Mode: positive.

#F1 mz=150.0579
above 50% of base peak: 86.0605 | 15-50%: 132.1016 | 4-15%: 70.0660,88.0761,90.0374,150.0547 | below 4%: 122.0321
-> Ion C5H12NO2S+, likely [M+H]+ of C5H11NO2S; structure open. Retention time: 109 s.
Peak formulas, by exact mass: 90.0374: C3H8NS+ (C2H4O2 lost); 88.0761: C4H10NO+ (CH2OS lost); 86.0605: C4H8NO+ (CH4OS lost); 70.0660: C4H8N+ (CH4O2S lost)

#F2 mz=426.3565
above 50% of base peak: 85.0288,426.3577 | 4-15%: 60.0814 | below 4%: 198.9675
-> CAR 18:1, C25H47NO4, [M+H]+; acylcarnitine by its class-specific fragments. Double-bond position and branching are not determined. Retention time: 115 s.
Peak formulas, by exact mass: 426.3577: C25H48NO4+ (precursor); 85.0288: C4H5O2+; 60.0814: C3H10N+

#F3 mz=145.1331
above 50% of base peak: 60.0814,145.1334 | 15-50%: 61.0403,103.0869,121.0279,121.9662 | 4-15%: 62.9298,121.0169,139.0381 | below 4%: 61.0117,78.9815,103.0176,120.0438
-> Ion formula C7H17N2O+; adduct and structure open. This ion alone may not settle the call. Retention time: 118 s.
Peak formulas, by exact mass: 145.1334: C7H17N2O+ (precursor); 103.0869: C4H11N2O+ (C3H6 lost); 60.0814: C3H10N+ (C4H7NO lost)

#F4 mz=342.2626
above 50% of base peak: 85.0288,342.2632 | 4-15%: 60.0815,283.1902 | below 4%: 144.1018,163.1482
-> Lipid: CAR 12:1 (C19H35NO4, [M+H]+). Double-bond position and branching are not determined. Retention time: 122 s.
Peak formulas, by exact mass: 342.2632: C19H36NO4+ (precursor); 283.1902: C16H27O4+ (C3H9N lost); 85.0288: C4H5O2+; 60.0815: C3H10N+

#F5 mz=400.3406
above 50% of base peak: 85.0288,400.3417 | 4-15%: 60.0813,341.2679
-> Ion formula C23H46NO4+; adduct and structure open. Likely class: Fatty Acyls. Retention time: 122 s.
Peak formulas, by exact mass: 400.3417: C23H46NO4+ (precursor); 341.2679: C20H37O4+ (C3H9N lost); 85.0288: C4H5O2+; 60.0813: C3H10N+

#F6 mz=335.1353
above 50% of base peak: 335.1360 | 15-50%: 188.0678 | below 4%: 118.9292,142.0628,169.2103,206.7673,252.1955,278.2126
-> Ion formula C18H20N2NaO3+; adduct and structure open. Retention time: 125 s.
Peak formulas, by exact mass: 335.1360: C18H20N2NaO3+ (precursor); 188.0678: C9H11NNaO2+; 142.0628: C8H9NNa+
Ranked candidates for C18H20N2O3 [M+Na]+: Phe-Phe, NC(Cc1ccccc1)C(=O)NC(Cc1ccccc1)C(=O)O 19%; other 81%

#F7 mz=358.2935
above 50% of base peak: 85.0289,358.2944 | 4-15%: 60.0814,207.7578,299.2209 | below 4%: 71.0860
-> CAR 13:0, C20H39NO4, [M+H]+; acylcarnitine by its class-specific fragments. The spectrum gives chain length, not branching or attachment site. Retention time: 129 s.
Peak formulas, by exact mass: 358.2944: C20H40NO4+ (precursor); 299.2209: C17H31O4+ (C3H9N lost); 85.0289: C4H5O2+; 60.0814: C3H10N+

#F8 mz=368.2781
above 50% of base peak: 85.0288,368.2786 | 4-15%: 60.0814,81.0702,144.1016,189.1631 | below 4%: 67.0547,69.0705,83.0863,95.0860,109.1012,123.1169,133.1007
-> acylcarnitine; CAR 14:2; C21H37NO4; [M+H]+. Retention time: 135 s.
Peak formulas, by exact mass: 368.2786: C21H38NO4+ (precursor); 189.1631: C14H21+; 144.1016: C7H14NO2+; 85.0288: C4H5O2+; 81.0702: C6H9+; 60.0814: C3H10N+

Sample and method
Sample origin: Homo sapiens
Instrument: Q-Exactive HF
Study design: Metabolomic and lipidomic profiling of samples from people taking part in intensive mindfulness training retreats. Samples were collected before and after the training to look for molecular changes linked to mindfulness.
Time: after training
Treatment: after mindfulness training
Study: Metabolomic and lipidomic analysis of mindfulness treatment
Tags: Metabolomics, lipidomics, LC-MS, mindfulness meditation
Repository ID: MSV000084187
